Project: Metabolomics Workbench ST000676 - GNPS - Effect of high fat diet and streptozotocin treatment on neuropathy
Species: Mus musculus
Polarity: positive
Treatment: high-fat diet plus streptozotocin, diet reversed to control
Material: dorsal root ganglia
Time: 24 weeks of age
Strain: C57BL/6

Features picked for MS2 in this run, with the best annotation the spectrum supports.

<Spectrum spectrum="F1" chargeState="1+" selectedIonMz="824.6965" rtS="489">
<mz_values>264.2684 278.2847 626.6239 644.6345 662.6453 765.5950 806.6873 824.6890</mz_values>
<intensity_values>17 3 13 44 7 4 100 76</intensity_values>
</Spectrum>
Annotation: [M+H]+ of HexCer 43:2;O2, C49H93NO8. Confidence 0.99.
Peaks: 264.2684 C18H34N+; 626.6239 C43H80NO+; 644.6345 C43H82NO2+; 662.6453 C43H84NO3+; 806.6873 C49H92NO7+ (H2O lost); 824.6890 C49H94NO8+ precursor

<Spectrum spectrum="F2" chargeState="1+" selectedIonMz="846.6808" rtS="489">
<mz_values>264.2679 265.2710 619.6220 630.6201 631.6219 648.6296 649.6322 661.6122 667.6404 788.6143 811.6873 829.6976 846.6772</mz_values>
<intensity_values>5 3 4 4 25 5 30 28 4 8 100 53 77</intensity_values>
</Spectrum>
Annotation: [M+Na]+ of HexCer 43:2;O2, C49H93NO8. This ion alone may not settle the call. Confidence 0.92.
Peaks: 649.6322 C46H81O+; 846.6772 C49H93NNaO8+ precursor

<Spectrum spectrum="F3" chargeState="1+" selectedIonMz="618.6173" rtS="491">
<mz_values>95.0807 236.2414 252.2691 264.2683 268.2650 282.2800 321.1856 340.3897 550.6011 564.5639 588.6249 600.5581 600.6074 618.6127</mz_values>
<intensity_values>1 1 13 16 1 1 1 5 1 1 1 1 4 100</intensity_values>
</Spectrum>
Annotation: Ion formula C41H80NO2+; adduct and structure open. Class: Sphingolipids. Confidence 0.99.
Peaks: 252.2691 C17H34N+; 264.2683 C18H34N+; 268.2650 C17H34NO+; 282.2800 C18H36NO+; 600.6074 C41H78NO+ (H2O lost); 618.6127 C41H80NO2+ precursor

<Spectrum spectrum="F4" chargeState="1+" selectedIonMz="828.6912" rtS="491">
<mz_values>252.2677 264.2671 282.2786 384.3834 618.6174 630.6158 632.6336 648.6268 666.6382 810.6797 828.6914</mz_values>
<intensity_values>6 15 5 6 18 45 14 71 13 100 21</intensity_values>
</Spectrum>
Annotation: C48H94NO9+; most likely C48H93NO9 as [M+H]+. No structure assigned. Class: Sphingolipids. Confidence 1.00.
Peaks: 252.2677 C17H34N+; 264.2671 C18H34N+; 282.2786 C18H36NO+; 384.3834 C24H50NO2+; 618.6174 C41H80NO2+; 630.6158 C42H80NO2+; 632.6336 C42H82NO2+; 648.6268 C42H82NO3+; 666.6382 C42H84NO4+; 810.6797 C48H92NO8+ (H2O lost); 828.6914 C48H94NO9+ precursor

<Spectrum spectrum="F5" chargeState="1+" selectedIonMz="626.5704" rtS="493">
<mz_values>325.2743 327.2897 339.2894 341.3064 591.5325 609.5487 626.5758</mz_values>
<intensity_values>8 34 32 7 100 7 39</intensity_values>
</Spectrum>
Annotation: Lipid: DG 17:0_18:1 (C38H72O5, [M+NH4]+).
Peaks: 325.2743 C20H37O3+; 327.2897 C20H39O3+; 339.2894 C21H39O3+; 341.3064 C21H41O3+; 591.5325 C38H71O4+ (H2O + NH3 lost); 609.5487 C38H73O5+ (NH3 lost); 626.5758 C38H76NO5+ precursor
